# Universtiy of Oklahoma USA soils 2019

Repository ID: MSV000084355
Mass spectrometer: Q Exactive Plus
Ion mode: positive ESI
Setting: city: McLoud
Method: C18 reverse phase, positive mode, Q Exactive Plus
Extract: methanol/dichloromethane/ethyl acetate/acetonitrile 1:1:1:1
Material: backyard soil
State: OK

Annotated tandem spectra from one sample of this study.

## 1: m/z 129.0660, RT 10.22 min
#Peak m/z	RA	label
58.0659	14	C3H8N+
59.0610	100	C2H7N2+
60.0451	61	C2H6NO+
70.0657	46	C4H8N+
71.0691	21
83.0610	36	C4H7N2+
87.0560	16	C3H7N2O+
87.0921	15
88.0760	17
112.0951	62
The ion is C5H9N2O2+.

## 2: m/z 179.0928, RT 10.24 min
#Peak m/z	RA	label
56.0138	33	C2H2NO+
68.0501	10	C4H6N+
95.0606	30	C5H7N2+
97.0399	18	C4H5N2O+
97.0765	9	C5H9N2+
110.0714	10	C5H8N3+
137.0821	100	C6H9N4+
138.1021	9
162.1024	10
179.0926	33	C8H11N4O+ precursor
The ion is C8H11N4O+.
Structure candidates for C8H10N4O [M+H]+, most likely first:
- 5-methyl-3-[(5-methylpyrazol-1-yl)methyl]-1,2,4-oxadiazole, Cc1nc(Cn2nccc2C)no1, p=15%
- 5-methyl-3-[(3-methylpyrazol-1-yl)methyl]-1,2,4-oxadiazole, Cc1ccn(Cc2noc(C)n2)n1, p=5%
- not listed, p=80%

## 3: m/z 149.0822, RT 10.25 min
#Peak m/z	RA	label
67.0297	70	C3H3N2+
68.0501	5	C4H6N+
81.0453	9	C4H5N2+
106.0402	6	C5H4N3+
107.0606	11	C6H7N2+
108.0562	12	C5H6N3+
108.0687	13	C6H8N2+•
122.0713	33	C6H8N3+
140.0817	8
149.0819	100	C7H9N4+ precursor
The ion is C7H9N4+.

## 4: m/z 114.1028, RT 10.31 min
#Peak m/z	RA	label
58.0658	8	C3H8N+
69.0705	10
70.0657	25	C4H8N+
72.0813	26	C4H10N+
79.0548	13
83.0608	8	C4H7N2+
84.0642	32
96.0811	10
97.0763	38	C5H9N2+
114.1028	100	C5H12N3+ precursor
The ion is C5H12N3+.

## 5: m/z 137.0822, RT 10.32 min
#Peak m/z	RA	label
68.0500	8	C4H6N+
69.0454	9	C3H5N2+
70.0656	5	C4H8N+
95.0608	17	C5H7N2+
96.0559	25	C4H6N3+
97.0639	11
97.0719	4
110.0713	22	C5H8N3+
110.0794	8
137.0818	100	C6H9N4+ precursor
The ion is C6H9N4+.

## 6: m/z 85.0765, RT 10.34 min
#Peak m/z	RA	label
56.0501	3	C3H6N+
57.0455	6	C2H5N2+
58.0658	15	C3H8N+
68.0501	28	C4H6N+
85.0765	100	C4H9N2+ precursor
The ion is C4H9N2+.
Structure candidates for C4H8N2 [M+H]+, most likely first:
- 4-aminobutanenitrile, N#CCCCN, p=23%
- 3,4-dihydro-2H-pyrrol-5-amine, NC1=NCCC1, p=4%
- not listed, p=73%

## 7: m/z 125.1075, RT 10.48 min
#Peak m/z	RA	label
70.0657	9	C4H8N+
82.0656	26	C5H8N+
83.0608	100	C4H7N2+
84.0449	25
84.0560	27
84.0639	8
84.0812	14	C5H10N+
97.0764	9	C5H9N2+
108.0809	20	C7H10N+
125.1070	64	C7H13N2+ precursor
The ion is C7H13N2+.

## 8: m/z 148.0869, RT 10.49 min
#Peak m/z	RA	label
66.0344	19	C4H4N+
80.0499	5	C5H6N+
105.0700	3
107.0606	54	C6H7N2+
108.0684	3
121.0758	6	C7H9N2+
148.0868	100	C8H10N3+ precursor
The ion is C8H10N3+.

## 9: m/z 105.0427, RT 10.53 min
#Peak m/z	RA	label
55.0185	30
64.0188	100	C4H2N+
78.0343	6	C5H4N+
105.0451	76	C6H5N2+ precursor
The ion is C6H5N2+.

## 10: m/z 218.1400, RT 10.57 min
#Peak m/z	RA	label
56.0503	12	C3H6N+
81.0454	11	C4H5N2+
95.0609	14	C5H7N2+
97.0762	10	C5H9N2+
107.0605	11	C6H7N2+
122.0718	10	C6H8N3+
136.0872	28	C7H10N3+
177.1136	34
180.0770	27
218.1394	100	C11H16N5+ precursor
The ion is C11H16N5+.

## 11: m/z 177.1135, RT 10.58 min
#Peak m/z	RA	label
54.0346	14	C3H4N+
95.0608	37	C5H7N2+
97.0765	12	C5H9N2+
109.0761	20	C6H9N2+
122.0714	20	C6H8N3+
136.0870	40	C7H10N3+
137.0945	19	C7H11N3+•
150.1027	14	C8H12N3+
160.0869	15	C9H10N3+
177.1133	100	C9H13N4+ precursor
The ion is C9H13N4+. May be an in-source fragment of 10.

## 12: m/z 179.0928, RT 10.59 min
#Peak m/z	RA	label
56.0138	50	C2H2NO+
68.0501	15	C4H6N+
95.0607	38	C5H7N2+
97.0400	31	C4H5N2O+
97.0764	11	C5H9N2+
110.0714	16	C5H8N3+
137.0821	100	C6H9N4+
138.1023	14
162.1019	12
179.0927	55	C8H11N4O+ precursor
The ion is C8H11N4O+.

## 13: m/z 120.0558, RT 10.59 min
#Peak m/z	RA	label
52.0190	7	C3H2N+
66.0344	4	C4H4N+
71.0809	2
79.0296	17	C4H3N2+
80.0374	7	C4H4N2+•
93.0451	33	C5H5N2+
103.0546	2
120.0558	100	C6H6N3+ precursor
The ion is C6H6N3+.

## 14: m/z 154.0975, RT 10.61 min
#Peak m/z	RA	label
72.0449	55	C3H6NO+
72.0813	25	C4H10N+
95.0607	46	C5H7N2+
111.0919	70	C6H11N2+
112.0505	26	C4H6N3O+
112.0872	100	C5H10N3+
113.0711	28	C5H9N2O+
136.0868	31	C7H10N3+
137.1072	32
154.0973	79	C7H12N3O+ precursor
C7H12N3O+; most likely C7H11N3O as [M+H]+. No structure assigned.
Structure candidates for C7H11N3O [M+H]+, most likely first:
- N-Acetylhistamine, CC(=O)NCCc1c[nH]cn1, p=37%
- not listed, p=63%

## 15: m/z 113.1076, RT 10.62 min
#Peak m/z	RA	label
54.0346	14	C3H4N+
60.0450	5
70.0657	10	C4H8N+
83.0608	100	C4H7N2+
86.0604	4
95.0607	5
96.0811	10	C6H10N+
113.1074	9	C6H13N2+ precursor
The ion is C6H13N2+.

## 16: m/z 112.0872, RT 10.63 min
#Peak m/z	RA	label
54.0345	3	C3H4N+
68.0500	5	C4H6N+
70.0657	17	C4H8N+
71.0609	13	C3H7N2+
71.0689	2
85.0764	8	C4H9N2+
89.0022	3
95.0607	9	C5H7N2+
98.0076	2
112.0871	100	C5H10N3+ precursor
The ion is C5H10N3+.

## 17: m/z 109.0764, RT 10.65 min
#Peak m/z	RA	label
65.0391	2	C5H5+
67.0423	1
67.0549	1	C5H7+
68.0501	16	C4H6N+
69.0580	2
80.0499	1	C5H6N+
81.0452	1	C4H5N2+
82.0656	10	C5H8N+
92.0498	3	C6H6N+
109.0763	100	C6H9N2+ precursor
The ion is C6H9N2+. Class: Organonitrogen compounds.

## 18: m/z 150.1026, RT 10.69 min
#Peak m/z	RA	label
67.0297	37	C3H3N2+
68.0330	23
68.0500	19	C4H6N+
82.0657	9	C5H8N+
107.0607	9	C6H7N2+
109.0768	33	C6H9N2+
110.0841	33
123.0918	11	C7H11N2+
133.0760	13	C8H9N2+
150.1024	100	C8H12N3+ precursor
The ion is C8H12N3+.

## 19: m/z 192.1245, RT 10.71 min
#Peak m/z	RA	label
109.0762	24	C6H9N2+
110.0714	49	C5H8N3+
111.0791	22
112.0869	26	C5H10N3+
134.0712	21	C7H8N3+
149.0821	20	C7H9N4+
150.1026	25	C8H12N3+
151.0976	43	C7H11N4+
175.0986	24	C9H11N4+
192.1243	100	C9H14N5+ precursor
The ion is C9H14N5+.

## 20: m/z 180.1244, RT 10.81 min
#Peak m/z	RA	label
95.0607	34	C5H7N2+
97.0763	54	C5H9N2+
110.0714	29	C5H8N3+
112.0869	48	C5H10N3+
122.0715	35	C6H8N3+
137.0820	39	C6H9N4+
138.1023	56	C7H12N3+
139.0977	52	C6H11N4+
163.0976	32	C8H11N4+
180.1250	100	C8H14N5+ precursor
The ion is C8H14N5+.
